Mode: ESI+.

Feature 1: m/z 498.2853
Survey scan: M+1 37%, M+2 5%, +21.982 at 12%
91.054  2 "C7H7+" / 196.112  2 "C14H14N+" / 210.128  2 "C15H16N+" / 242.117  4 "C15H16NO2+"
256.133  10 "C16H18NO2+" / 322.180  2 "C21H24NO2+" / 434.268  2 "C28H36NO3+" / 452.280  6 "C28H38NO4+"
480.275  6 "C29H38NO5+" / 498.286  100 "C29H40NO6+ (precursor)"
Annotation?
Ion formula C29H40NO6+; adduct and structure open. Eluted at 603 s. Collision energy 32.

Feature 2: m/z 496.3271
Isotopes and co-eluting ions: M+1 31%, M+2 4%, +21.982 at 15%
55.055  3 "C4H7+" / 83.086  4 "C6H11+" / 93.070  6 "C7H9+" / 111.081  3 "C7H11O+"
134.096  3 "C9H12N+" / 290.212  5 "C18H28NO2+" / 336.217  13 "C19H30NO4+" / 418.298  3
464.301  23 "C26H42NO6+" / 496.329  100 "C27H46NO7+ (precursor)"
What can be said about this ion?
Likely formula C27H45NO7 ([M+H]+, ion C27H46NO7+). Eluted at 603 s. Collision energy 32.

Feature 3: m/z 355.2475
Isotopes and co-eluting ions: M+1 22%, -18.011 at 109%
81.070  21 "C6H9+" / 85.065  18 "C5H9O+" / 95.086  19 "C7H11+" / 131.086  21 "C10H11+"
145.101  31 "C11H13+" / 159.118  19 / 261.185  34 "C17H25O2+" / 283.207  29 "C20H27O+"
301.216  100 "C20H29O2+" / 319.227  50 "C20H31O3+"
Identity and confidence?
Ion formula C20H35O5+; adduct and structure open. Eluted at 601 s. Collision energy 32.
Candidates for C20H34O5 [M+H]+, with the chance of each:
0.06 CC1CCC2(CO)C(C(=O)O)=CCCC2C1(C)CCC(CO)CCO
0.05 dinoprost, CCCCCC(O)C=CC1C(O)CC(O)C1CC=CCCCC(=O)O
0.89 other

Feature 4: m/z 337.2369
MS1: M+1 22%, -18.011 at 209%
81.070  20 "C6H9+" / 95.086  25 "C7H11+" / 107.086  26 "C8H11+" / 131.086  25 "C10H11+"
145.102  29 "C11H13+" / 261.185  27 "C17H25O2+" / 283.205  26 "C20H27O+" / 301.216  100 "C20H29O2+"
319.227  72 "C20H31O3+" / 337.237  26 "C20H33O4+ (precursor)"
Best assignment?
Ion formula C20H33O4+; adduct and structure open. Eluted at 601 s. Collision energy 32.

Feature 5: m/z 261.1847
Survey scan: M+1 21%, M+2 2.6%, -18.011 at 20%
91.054  12 "C7H7+" / 105.070  17 "C8H9+" / 119.086  13 "C9H11+" / 131.086  6 "C10H11+"
133.101  25 "C10H13+" / 145.101  11 "C11H13+" / 147.117  16 "C11H15+" / 159.117  7 "C12H15+"
225.165  4 "C17H21+" / 261.185  100 "C17H25O2+ (precursor)"
What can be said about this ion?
Ion formula C17H25O2+; adduct and structure open. Eluted at 601 s. Collision energy 32.

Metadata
Organism: Homo sapiens
Instrument: Thermo Q Exactive HF-X Orbitrap
Preparation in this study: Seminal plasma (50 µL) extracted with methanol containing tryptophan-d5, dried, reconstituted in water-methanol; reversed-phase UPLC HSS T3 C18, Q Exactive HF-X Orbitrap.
This injection: material: seminal plasma; birth outcome: Not-live birth; clinical group: low semen quality; seminal quality: LSQ; chromatography: Reversed phase; Acquity UPLC HSS T3 C18 (100 x 2.1mm, 1.8um)
Dataset: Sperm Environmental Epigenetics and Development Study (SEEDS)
